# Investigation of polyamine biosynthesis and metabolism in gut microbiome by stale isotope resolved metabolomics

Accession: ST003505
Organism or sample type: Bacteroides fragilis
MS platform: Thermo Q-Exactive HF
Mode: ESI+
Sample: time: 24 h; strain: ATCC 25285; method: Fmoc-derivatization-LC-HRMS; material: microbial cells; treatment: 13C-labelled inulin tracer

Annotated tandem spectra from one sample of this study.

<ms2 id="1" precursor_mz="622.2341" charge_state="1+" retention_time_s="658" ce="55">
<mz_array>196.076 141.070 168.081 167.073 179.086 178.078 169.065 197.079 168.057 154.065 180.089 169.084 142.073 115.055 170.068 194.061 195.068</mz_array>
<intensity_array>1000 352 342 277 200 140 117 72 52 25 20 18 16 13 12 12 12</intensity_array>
<assignment>"" "C11H9+" "C12H10N+" "" "C14H11+" "C9H9FN3+" "" "" "" "" "" "" "" "" "" "" ""</assignment>
</ms2>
Formula C31H33ClFN7O4 ([M+H]+), rings plus double bonds: 18. No structure assigned.

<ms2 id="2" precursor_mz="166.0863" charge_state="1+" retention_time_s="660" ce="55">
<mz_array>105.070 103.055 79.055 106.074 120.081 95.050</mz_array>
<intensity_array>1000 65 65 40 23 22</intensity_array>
<assignment>"C8H9+ (CH3NO2 lost)" "C8H7+ (CH5NO2 lost)" "C6H7+ (C3H5NO2 lost)" "" "" ""</assignment>
</ms2>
The ion is C9H12NO2+.

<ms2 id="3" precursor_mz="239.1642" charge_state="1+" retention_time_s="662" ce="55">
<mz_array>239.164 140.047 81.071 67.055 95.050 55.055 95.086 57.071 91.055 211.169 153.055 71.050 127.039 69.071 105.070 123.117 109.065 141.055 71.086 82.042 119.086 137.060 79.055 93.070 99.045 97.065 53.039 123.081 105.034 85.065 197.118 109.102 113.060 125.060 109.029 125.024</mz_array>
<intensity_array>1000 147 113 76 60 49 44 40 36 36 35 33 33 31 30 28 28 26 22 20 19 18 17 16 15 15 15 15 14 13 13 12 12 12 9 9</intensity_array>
<assignment>"C14H23O3+ precursor" "C7H8O3+•" "C6H9+" "C5H7+" "C6H7O+" "C4H7+" "C7H11+" "C4H9+" "C7H7+" "C13H23O2+ (CO lost)" "C8H9O3+ (C6H14 lost)" "C4H7O+" "C6H7O3+" "C5H9+" "C8H9+" "C9H15+" "C7H9O+" "C7H9O3+ (C7H14 lost)" "C5H11+" "" "C9H11+" "C8H9O2+" "C6H7+" "C7H9+" "C5H7O2+" "C6H9O+" "C4H5+" "C8H11O+" "C7H5O+" "C5H9O+" "C11H17O3+ (C3H6 lost)" "C8H13+" "C6H9O2+" "C7H9O2+" "C6H5O2+" "C6H5O3+"</assignment>
</ms2>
Likely formula C14H22O3 ([M+H]+, ion C14H23O3+). Likely class: Pyrans.
Candidates for C14H22O3 [M+H]+, with the chance of each: CCCCCCCCc1cc(OC)cc(=O)o1 (in silico) (0.15); not listed (0.85)

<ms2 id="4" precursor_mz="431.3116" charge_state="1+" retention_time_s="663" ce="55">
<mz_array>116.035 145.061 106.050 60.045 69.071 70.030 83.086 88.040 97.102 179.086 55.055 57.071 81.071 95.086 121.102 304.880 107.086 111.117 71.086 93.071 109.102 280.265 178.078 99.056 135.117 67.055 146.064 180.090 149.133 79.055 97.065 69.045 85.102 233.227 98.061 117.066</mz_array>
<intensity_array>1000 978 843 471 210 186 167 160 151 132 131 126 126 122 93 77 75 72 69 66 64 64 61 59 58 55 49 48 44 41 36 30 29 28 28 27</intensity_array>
<assignment>"C4H6NO3+" "C5H9N2O3+" "C3H8NO3+" "C2H6NO+" "C5H9+" "C3H4NO+" "C6H11+" "C3H6NO2+" "C7H13+" "C14H11+" "C4H7+" "C4H9+" "C6H9+" "C7H11+" "C9H13+" "" "C8H11+" "C8H15+" "C5H11+" "C7H9+" "C8H13+" "C18H34NO+" "" "C4H7N2O+" "C10H15+" "C5H7+" "" "" "C11H17+" "C6H7+" "" "" "" "" "" ""</assignment>
</ms2>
Likely formula C22H42N2O6 ([M+H]+, ion C22H43N2O6+). Likely class: Carboxylic acids and derivatives.
Candidates for C22H42N2O6 [M+H]+, with the chance of each: N-3-hydroxy-13-methyl-hexadecanoyl glycyl-serine, CC(C)CCCCCCCCCCCC(O)CC(=O)NCC(=O)NC(CO)C(=O)O (0.10); not listed (0.90)

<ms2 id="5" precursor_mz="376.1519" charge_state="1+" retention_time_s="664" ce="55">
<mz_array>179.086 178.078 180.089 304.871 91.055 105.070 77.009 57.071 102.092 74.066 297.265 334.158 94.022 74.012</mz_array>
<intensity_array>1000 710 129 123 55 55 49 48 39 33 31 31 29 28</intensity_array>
<assignment>"C14H11+" "C14H10+•" "" "" "C7H7+" "C8H9+" "" "C4H9+" "" "" "" "" "" ""</assignment>
</ms2>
The ion is C21H23NNaO4+. This ion alone may not settle the call.

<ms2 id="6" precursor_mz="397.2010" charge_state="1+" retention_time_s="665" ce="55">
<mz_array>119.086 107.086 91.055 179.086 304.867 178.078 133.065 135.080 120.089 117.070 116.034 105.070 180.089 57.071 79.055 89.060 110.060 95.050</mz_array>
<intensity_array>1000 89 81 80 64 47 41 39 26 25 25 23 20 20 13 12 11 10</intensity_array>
<assignment>"C9H11+" "C8H11+" "C7H7+" "C14H11+" "" "" "C9H9O+" "" "" "" "" "" "" "" "" "" "" ""</assignment>
</ms2>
The ion is C24H29O5+.
Candidates for C24H30O6 [M+H-H2O]+, with the chance of each: Dimethyldibenzylidene sorbitol, Cc1ccc(C2OC3COC(c4ccc(C)c(C)c4)OC3C(C(O)CO)O2)cc1C (0.21); Cc1ccc(C)c(C2OC3COC(c4cc(C)ccc4C)OC3C(C(O)CO)O2)c1 (0.07); not listed (0.72)

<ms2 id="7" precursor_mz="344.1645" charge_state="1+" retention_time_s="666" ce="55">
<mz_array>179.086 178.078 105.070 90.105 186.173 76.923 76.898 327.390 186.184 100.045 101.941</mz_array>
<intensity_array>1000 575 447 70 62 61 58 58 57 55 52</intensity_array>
<assignment>"C14H11+" "C14H10+•" "C8H9+" "" "" "" "" "" "" "" ""</assignment>
</ms2>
The ion is C23H22NO2+. Likely class: Fluorenes.

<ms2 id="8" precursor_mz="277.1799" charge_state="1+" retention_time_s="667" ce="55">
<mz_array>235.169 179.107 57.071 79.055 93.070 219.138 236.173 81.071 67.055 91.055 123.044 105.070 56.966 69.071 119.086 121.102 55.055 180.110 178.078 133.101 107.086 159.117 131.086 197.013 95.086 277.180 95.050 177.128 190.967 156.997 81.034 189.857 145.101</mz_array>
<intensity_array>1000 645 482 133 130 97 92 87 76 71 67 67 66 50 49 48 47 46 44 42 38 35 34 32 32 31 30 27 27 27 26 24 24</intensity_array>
<assignment>"C15H23O2+ (C2H2O lost)" "C11H15O2+ (C6H10O lost)" "C4H9+" "C6H7+" "C7H9+" "C14H19O2+ (C3H6O lost)" "" "C6H9+" "C5H7+" "C7H7+" "C7H7O2+" "C8H9+" "" "C5H9+" "C9H11+" "C9H13+" "C4H7+" "" "" "C10H13+" "" "" "" "" "" "C17H25O3+ precursor" "" "" "" "" "" "" ""</assignment>
</ms2>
The ion is C17H25O3+.

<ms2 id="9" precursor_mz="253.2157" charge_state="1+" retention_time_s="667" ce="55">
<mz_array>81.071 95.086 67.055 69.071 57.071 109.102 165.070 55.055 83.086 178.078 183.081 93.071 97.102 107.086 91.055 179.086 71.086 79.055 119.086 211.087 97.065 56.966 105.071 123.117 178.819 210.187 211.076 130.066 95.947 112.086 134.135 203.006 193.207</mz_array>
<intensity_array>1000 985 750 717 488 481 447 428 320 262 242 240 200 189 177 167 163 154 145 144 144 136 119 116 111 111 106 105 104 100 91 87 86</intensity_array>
<assignment>"C6H9+" "C7H11+" "C5H7+" "C5H9+" "C4H9+" "C8H13+" "" "C4H7+" "C6H11+" "" "" "C7H9+" "C7H13+" "C8H11+" "C7H7+" "" "C5H11+" "C6H7+" "C9H11+" "" "C6H9O+" "" "C8H9+" "C9H15+" "" "" "" "" "" "" "" "" ""</assignment>
</ms2>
The ion is C16H29O2+.

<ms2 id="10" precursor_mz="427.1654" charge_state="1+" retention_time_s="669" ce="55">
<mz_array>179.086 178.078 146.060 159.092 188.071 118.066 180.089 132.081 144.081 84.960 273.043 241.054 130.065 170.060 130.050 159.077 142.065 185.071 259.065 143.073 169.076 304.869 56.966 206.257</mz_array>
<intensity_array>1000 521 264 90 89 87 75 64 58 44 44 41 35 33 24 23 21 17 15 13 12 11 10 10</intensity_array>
<assignment>"C14H11+" "C14H10+•" "C9H8NO+" "C10H11N2+ tryptophan immonium" "C11H10NO2+" "C8H8N+" "" "C9H10N+" "C10H10N+" "" "" "" "" "" "" "" "" "" "" "" "" "" "" ""</assignment>
</ms2>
C26H22N2O4, seen as [M+H]+; assigned to O=C(NC(Cc1c[nH]c2ccccc12)C(=O)O)OCC1c2ccccc2-c2ccccc21. Likely class: Fluorenes.
Candidates for C26H22N2O4 [M+H]+, with the chance of each: O=C(NC(Cc1c[nH]c2ccccc12)C(=O)O)OCC1c2ccccc2-c2ccccc21 (0.90); not listed (0.10)

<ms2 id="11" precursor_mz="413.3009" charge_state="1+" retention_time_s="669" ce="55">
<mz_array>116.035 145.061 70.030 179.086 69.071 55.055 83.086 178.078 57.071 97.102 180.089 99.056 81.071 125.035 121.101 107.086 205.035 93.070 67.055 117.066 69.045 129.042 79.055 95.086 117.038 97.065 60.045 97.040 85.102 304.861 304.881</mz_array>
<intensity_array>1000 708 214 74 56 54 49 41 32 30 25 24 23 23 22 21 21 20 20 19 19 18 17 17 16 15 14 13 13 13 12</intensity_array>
<assignment>"C4H6NO3+" "C5H9N2O3+" "C3H4NO+" "C14H11+" "C5H9+" "C4H7+" "C6H11+" "" "" "" "" "" "" "" "" "" "" "" "" "" "" "" "" "" "" "" "" "" "" "" ""</assignment>
</ms2>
The ion is C22H41N2O5+. Likely class: Carboxylic acids and derivatives.

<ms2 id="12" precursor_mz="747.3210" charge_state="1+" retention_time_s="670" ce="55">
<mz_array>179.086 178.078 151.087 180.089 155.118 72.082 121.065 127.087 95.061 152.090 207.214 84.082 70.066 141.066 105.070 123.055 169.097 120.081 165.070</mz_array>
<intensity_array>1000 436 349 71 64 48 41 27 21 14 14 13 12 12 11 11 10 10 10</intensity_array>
<assignment>"" "" "" "" "" "C4H10N+" "" "" "" "" "" "" "" "" "" "" "" "" ""</assignment>
</ms2>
Formula only (level 4): C34H45F2N8O7P, [M+H]+.
